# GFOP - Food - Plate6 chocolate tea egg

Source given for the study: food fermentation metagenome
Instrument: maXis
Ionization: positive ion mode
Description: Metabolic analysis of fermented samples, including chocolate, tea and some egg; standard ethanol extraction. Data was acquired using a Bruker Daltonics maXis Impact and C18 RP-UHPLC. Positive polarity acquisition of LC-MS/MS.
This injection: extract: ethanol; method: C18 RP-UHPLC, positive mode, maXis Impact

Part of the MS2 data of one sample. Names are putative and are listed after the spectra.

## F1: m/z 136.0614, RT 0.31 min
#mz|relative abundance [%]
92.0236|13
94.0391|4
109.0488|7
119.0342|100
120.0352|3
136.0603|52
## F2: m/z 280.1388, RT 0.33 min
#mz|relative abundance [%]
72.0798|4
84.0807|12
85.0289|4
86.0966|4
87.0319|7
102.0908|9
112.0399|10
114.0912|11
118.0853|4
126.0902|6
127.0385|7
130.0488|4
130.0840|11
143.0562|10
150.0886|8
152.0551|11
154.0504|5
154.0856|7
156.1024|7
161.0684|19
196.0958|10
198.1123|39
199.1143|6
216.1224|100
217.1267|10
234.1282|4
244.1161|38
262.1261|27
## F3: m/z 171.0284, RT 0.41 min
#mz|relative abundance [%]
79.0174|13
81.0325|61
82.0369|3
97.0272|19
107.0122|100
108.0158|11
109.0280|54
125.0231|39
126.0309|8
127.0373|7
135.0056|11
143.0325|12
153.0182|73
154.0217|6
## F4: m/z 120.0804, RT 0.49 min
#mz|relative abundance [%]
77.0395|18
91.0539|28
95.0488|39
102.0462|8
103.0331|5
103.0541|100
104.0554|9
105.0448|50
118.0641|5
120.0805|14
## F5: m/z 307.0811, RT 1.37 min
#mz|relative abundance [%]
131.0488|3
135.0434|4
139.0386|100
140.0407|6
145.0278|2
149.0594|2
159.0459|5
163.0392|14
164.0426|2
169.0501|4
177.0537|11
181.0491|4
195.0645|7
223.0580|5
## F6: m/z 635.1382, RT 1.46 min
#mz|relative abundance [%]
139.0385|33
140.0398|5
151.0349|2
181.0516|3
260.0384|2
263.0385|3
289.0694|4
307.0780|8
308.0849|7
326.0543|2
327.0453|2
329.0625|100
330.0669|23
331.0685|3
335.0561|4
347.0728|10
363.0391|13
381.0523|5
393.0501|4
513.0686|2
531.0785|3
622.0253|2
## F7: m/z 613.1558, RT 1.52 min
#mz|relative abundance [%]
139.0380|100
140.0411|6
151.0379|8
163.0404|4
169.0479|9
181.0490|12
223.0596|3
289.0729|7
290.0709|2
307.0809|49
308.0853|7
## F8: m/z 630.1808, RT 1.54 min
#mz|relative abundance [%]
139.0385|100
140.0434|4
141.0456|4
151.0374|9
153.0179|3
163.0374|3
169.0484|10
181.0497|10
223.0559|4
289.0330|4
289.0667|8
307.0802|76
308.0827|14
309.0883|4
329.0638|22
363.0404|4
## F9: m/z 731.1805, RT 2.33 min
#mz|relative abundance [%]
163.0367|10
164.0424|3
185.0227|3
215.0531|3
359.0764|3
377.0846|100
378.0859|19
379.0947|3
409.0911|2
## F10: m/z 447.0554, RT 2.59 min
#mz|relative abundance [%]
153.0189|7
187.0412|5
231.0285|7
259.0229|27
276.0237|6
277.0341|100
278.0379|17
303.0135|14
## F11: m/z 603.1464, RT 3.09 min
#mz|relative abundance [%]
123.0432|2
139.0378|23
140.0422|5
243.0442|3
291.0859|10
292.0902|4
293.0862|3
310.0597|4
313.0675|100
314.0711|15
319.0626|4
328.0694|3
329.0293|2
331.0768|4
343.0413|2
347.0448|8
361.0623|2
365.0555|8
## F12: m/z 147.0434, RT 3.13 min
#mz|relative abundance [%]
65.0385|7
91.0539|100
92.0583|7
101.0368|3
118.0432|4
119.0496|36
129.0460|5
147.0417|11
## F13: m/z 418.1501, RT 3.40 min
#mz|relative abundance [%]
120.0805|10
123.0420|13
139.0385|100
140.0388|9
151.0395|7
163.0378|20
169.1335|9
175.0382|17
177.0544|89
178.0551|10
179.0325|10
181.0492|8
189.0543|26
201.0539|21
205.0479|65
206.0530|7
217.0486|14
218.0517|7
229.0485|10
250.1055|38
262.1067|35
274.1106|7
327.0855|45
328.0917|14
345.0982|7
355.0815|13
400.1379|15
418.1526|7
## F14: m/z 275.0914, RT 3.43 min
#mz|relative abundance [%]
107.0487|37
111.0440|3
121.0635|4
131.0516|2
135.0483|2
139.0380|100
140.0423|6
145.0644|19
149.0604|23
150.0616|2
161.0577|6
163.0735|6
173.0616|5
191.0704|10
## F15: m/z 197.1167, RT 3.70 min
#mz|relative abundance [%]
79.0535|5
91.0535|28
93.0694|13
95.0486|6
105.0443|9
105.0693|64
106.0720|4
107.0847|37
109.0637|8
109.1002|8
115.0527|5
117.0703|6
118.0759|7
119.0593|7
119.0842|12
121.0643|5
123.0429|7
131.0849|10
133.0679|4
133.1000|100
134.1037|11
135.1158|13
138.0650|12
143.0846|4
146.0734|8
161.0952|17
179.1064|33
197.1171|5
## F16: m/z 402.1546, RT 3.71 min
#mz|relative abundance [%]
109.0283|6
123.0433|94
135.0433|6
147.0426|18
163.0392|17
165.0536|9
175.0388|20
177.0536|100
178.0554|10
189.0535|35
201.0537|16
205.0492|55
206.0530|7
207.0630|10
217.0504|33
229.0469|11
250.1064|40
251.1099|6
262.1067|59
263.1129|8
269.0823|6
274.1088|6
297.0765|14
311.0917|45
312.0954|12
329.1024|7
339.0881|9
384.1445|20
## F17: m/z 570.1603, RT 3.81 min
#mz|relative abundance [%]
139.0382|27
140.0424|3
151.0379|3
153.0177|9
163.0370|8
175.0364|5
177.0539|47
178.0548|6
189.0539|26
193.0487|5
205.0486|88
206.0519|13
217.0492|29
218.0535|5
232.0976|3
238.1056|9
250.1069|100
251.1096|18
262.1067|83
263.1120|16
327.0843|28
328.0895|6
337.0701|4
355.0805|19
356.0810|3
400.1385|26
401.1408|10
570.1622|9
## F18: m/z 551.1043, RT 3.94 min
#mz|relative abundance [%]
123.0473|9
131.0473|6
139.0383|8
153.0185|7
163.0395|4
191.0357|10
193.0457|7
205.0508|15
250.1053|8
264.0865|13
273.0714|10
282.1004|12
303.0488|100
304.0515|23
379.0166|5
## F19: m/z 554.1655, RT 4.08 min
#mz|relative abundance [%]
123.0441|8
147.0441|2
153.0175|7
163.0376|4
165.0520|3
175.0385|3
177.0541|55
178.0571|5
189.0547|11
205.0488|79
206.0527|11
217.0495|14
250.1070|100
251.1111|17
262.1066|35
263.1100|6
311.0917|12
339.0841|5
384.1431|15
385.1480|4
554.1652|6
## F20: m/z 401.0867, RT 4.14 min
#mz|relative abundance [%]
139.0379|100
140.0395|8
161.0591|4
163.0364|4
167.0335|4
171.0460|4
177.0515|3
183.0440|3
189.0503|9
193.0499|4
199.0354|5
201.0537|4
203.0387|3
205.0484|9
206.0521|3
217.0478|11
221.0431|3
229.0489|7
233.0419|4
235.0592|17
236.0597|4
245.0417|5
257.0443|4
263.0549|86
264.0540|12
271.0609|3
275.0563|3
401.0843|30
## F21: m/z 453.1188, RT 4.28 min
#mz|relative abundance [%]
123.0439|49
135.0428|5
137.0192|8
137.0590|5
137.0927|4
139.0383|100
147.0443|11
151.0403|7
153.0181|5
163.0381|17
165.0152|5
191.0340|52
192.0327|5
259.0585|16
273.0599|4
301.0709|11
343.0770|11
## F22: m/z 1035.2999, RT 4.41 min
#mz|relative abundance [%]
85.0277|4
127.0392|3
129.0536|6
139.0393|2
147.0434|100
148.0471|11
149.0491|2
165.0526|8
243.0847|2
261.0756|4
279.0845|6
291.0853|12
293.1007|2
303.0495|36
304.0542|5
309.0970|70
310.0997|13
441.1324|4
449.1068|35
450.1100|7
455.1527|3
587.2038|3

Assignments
F1 (136.0614): Composition C5H6N5+; not identified further. Class: Imidazopyrimidines. (p = 1.00).
Annotated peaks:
  92.0236: C4H2N3+
  94.0391: C4H4N3+
  119.0342: C5H3N4+
  136.0603: C5H6N5+ precursor
F2 (280.1388): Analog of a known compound (CC(C)(C)C(N)C(=O)OCC(=O)C(O)C(O)C(O)CO); mass difference -14.0157, -CH2. Ion C11H22NO7+, neutral C11H21NO7. Treat the relationship as a lead only.
Annotated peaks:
  72.0798: C4H10N+
  84.0807: C5H10N+
  85.0289: C4H5O2+
  86.0966: C5H12N+
  102.0908: C5H12NO+
  114.0912: C6H12NO+
  118.0853: C5H12NO2+
  154.0856: C8H12NO2+
  196.0958: C10H14NO3+
  198.1123: C10H16NO3+
  216.1224: C10H18NO4+
  244.1161: C11H18NO5+
  262.1261: C11H20NO6+
F3 (171.0284): C7H6O5, [M+H]+: Gallic acid or an isomer (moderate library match). O=C(O)c1cc(O)c(O)c(O)c1.
Annotated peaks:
  81.0325: C5H5O+
  97.0272: C5H5O2+
  109.0280: C6H5O2+
  125.0231: C6H5O3+
  153.0182: C7H5O4+
F4 (120.0804): Composition C8H10N+; not identified further. May be an in-source fragment.
Annotated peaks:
  91.0539: C7H7+
  103.0541: C8H7+
  120.0805: C8H10N+ precursor
F5 (307.0811): Level 2: Epigallocatechin | C15H14O7 | [M+H]+ | Oc1cc(O)c2c(c1)OC(c1cc(O)c(O)c(O)c1)C(O)C2. Compound class: Phenylpropanoids and polyketides / Flavonoids.
Annotated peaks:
  135.0434: C8H7O2+
  139.0386: C7H7O3+
  149.0594: C9H9O2+
  163.0392: C9H7O3+
  177.0537: C10H9O3+
  181.0491: C9H9O4+ from *C1Oc2cc(O)cc(O)c2CC1O
  195.0645: C10H11O4+
  223.0580: C11H11O5+
F6 (635.1382): Composition C30H28NaO14+; not identified further.
Annotated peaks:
  139.0385: C7H7O3+
  307.0780: C13H16NaO7+
F7 (613.1558): Composition C30H29O14+; not identified further. Class: Flavonoids. (p = 1.00).
Candidates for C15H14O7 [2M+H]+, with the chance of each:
  30% Epigallocatechin, Oc1cc(O)c2c(c1)OC(c1cc(O)c(O)c(O)c1)C(O)C2
  70% none of these
Annotated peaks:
  139.0380: C7H7O3+
  151.0379: C8H7O3+
  169.0479: C8H9O4+
  181.0490: C9H9O4+
  307.0809: C15H15O7+
F8 (630.1808): Composition C30H32NO14+; not identified further. Class: Flavonoids. (p = 0.94).
Annotated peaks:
  139.0385: C7H7O3+
  151.0374: C8H7O3+
  169.0484: C8H9O4+
  181.0497: C9H9O4+
  307.0802: C15H15O7+
  329.0638: C17H13O7+
F9 (731.1805): Composition C32H36NaO18+; not identified further. (p = 1.00).
Annotated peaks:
  163.0367: C7H8NaO3+
F10 (447.0554): Composition C20H15O12+; not identified further. Class: Tannins.
Annotated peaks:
  231.0285: C12H7O5+
  259.0229: C13H7O6+
  277.0341: C13H9O7+
F11 (603.1464): Composition C30H28NaO12+; not identified further. Class: Flavonoids.
Annotated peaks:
  139.0378: C7H7O3+
  291.0859: C15H15O6+
  319.0626: C10H16NaO10+
F12 (147.0434): Composition C9H7O2+; not identified further.
Annotated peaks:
  65.0385: C5H5+
  91.0539: C7H7+
  119.0496: C8H7O+
F13 (418.1501): C21H23NO8, [M+H]+: N-ethyl-2-pyrrolidinone substituted flavan-3-ols (three hydroxy groups on B-ring) or an isomer (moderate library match). CCN1C(=O)CCC1c1c(O)cc(O)c2c1OC(c1cc(O)c(O)c(O)c1)C(O)C2.
Annotated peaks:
  139.0385: C7H7O3+
  163.0378: C9H7O3+
  175.0382: C10H7O3+
  177.0544: C10H9O3+
  189.0543: C11H9O3+
  201.0539: C12H9O3+
  205.0479: C11H9O4+
  217.0486: C12H9O4+
  250.1055: C13H16NO4+
  418.1526: C21H24NO8+ precursor
F14 (275.0914): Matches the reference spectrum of Afzelechin. Formula C15H14O5, ion [M+H]+, structure c12c(O)cc(O)cc1OC(c1ccc(O)cc1)C(O)C2.
Annotated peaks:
  107.0487: C7H7O+ hydroxybenzyl
  111.0440: C6H7O2+
  121.0635: C8H9O+
  139.0380: C7H7O3+
  145.0644: C10H9O+
  191.0704: C11H11O3+
F15 (197.1167): [M+H]+, C11H16O3, CC12CC(O)CC(C)(C)C1=CC(=O)O2, Loliolide [level 2].
Annotated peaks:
  79.0535: C6H7+
  91.0535: C7H7+
  93.0694: C7H9+
  95.0486: C6H7O+
  105.0693: C8H9+
  107.0847: C8H11+
  109.0637: C7H9O+
  109.1002: C8H13+
  117.0703: C9H9+
  119.0842: C9H11+
  121.0643: C8H9O+
  123.0429: C7H7O2+
  131.0849: C10H11+
  133.1000: C10H13+
  135.1158: C10H15+
  143.0846: C11H11+
  161.0952: C11H13O+
  179.1064: C11H15O2+
  197.1171: C11H17O3+ precursor
F16 (402.1546): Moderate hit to Puerins I-IV, CCN1C(=O)CCC1c1c(O)cc(O)c2c1OC(c1ccc(O)c(O)c1)C(O)C2; C21H23NO7 as [M+H]+. The formula is firmer than the structure. Belongs to Flavonoids.
Annotated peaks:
  123.0433: C7H7O2+
  135.0433: C8H7O2+
  163.0392: C9H7O3+
  175.0388: C10H7O3+
  177.0536: C10H9O3+
  189.0535: C11H9O3+
  205.0492: C11H9O4+
  250.1064: C13H16NO4+
  262.1067: C14H16NO4+
  311.0917: C18H15O5+
  384.1445: C21H22NO6+
F17 (570.1603): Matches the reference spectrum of Purines V-VIII gallate. Formula C28H27NO12, ion [M+H]+, structure CCN1C(=O)CCC1c1c(O)cc(O)c2c1OC(c1cc(O)c(O)c(O)c1)C(OC(=O)c1cc(O)c(O)c(O)c1)C2.
Annotated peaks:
  139.0382: C7H7O3+
  151.0379: C8H7O3+
  153.0177: C7H5O4+ from *C(=O)c1cc(O)c(O)c(O)c1
  177.0539: C10H9O3+
  189.0539: C11H9O3+
  193.0487: C10H9O4+
  205.0486: C11H9O4+
  217.0492: C12H9O4+
  238.1056: C12H16NO4+
  250.1069: C13H16NO4+
  262.1067: C14H16NO4+
  327.0843: C18H15O6+
  337.0701: C19H13O6+
  355.0805: C19H15O7+
  400.1385: C21H22NO7+
  570.1622: C28H28NO12+ precursor
F18 (551.1043): Composition C24H23O15+; not identified further.
Annotated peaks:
  139.0383: C7H7O3+
  153.0185: C7H5O4+
  303.0488: C15H11O7+
F19 (554.1655): Formula C28H27NO11, ion [M+H]+. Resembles Purines I-IV gallate (CCN1C(=O)CCC1c1c(O)cc(O)c2c1OC(c1ccc(O)c(O)c1)C(OC(=O)c1cc(O)c(O)c(O)c1)C2) but not peak for peak; possibly an isomer.
Annotated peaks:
  123.0441: C7H7O2+
  153.0175: C7H5O4+
  177.0541: C10H9O3+
  189.0547: C11H9O3+
  205.0488: C11H9O4+
  250.1070: C13H16NO4+
  262.1066: C14H16NO4+
  384.1431: C21H22NO6+
  554.1652: C28H28NO11+ precursor
F20 (401.0867): Ion C20H17O9+, likely [M+H]+ of C20H16O9; structure open. Class: Flavonoids. (p = 0.92).
Candidates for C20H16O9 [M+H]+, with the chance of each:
  38% Theaflagallin, O=c1cc(C2Oc3cc(O)cc(O)c3CC2O)cc2cc(O)c(O)c(O)c2c1O
  32% O=c1ccc2c(C3Oc4cc(O)cc(O)c4CC3O)cc(O)c(O)c2c(O)c1O
  30% none of these
Annotated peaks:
  139.0379: C7H7O3+
  205.0484: C11H9O4+
  217.0478: C12H9O4+
  229.0489: C13H9O4+
  235.0592: C12H11O5+
  263.0549: C13H11O6+
  401.0843: C20H17O9+ precursor
F21 (453.1188): Ion C24H21O9+, likely [M+H]+ of C24H20O9; structure open. Class: Flavonoids.
Candidates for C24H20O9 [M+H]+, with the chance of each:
  23% Cinchonain-Ib, O=C1CC(c2ccc(O)c(O)c2)c2c(cc(O)c3c2OC(c2ccc(O)c(O)c2)C(O)C3)O1
  5% O=C(C=Cc1ccc(O)c(O)c1)OC1Cc2c(O)cc(O)cc2OC1c1ccc(O)c(O)c1
  4% cinchonain Id, O=C1CC(c2ccc(O)c(O)c2)c2c(O)cc3c(c2O1)CC(O)C(c1ccc(O)c(O)c1)O3
  4% CC(=O)Oc1ccccc1C(=O)OC1Cc2c(O)cc(O)cc2OC1c1ccc(O)c(O)c1
  64% none of these
Annotated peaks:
  123.0439: C7H7O2+
  135.0428: C8H7O2+
  137.0590: C8H9O2+
  139.0383: C7H7O3+
  147.0443: C9H7O2+
  153.0181: C7H5O4+
  163.0381: C9H7O3+
  191.0340: C10H7O4+
  259.0585: C14H11O5+
  273.0599: C11H13O8+
  301.0709: C16H13O6+
F22 (1035.2999): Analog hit: camelliquercetiside C | CC1OC(OCC2OC(Oc3c(-c4ccc(O)c(O)c4)oc4cc(O)cc(O)c4c3=O)C(OC(=O)C=Cc3ccc(O)cc3)C(OC3OCC(O)C(O)C3O)C2O)C(O)C(O)C1O | [M+H]+ | delta +146.0579 | +C6H10O4. Ion C47H55O26+, neutral C47H54O26. The scaffold is a hypothesis.
Annotated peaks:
  127.0392: C6H7O3+
  129.0536: C6H9O3+
  147.0434: C9H7O2+
  243.0847: C11H15O6+
  261.0756: C14H13O5+
  279.0845: C14H15O6+
  291.0853: C15H15O6+
  293.1007: C15H17O6+
  303.0495: C15H11O7+
  309.0970: C15H17O7+
  441.1324: C27H21O6+
  449.1068: C21H21O11+
  455.1527: C21H27O11+
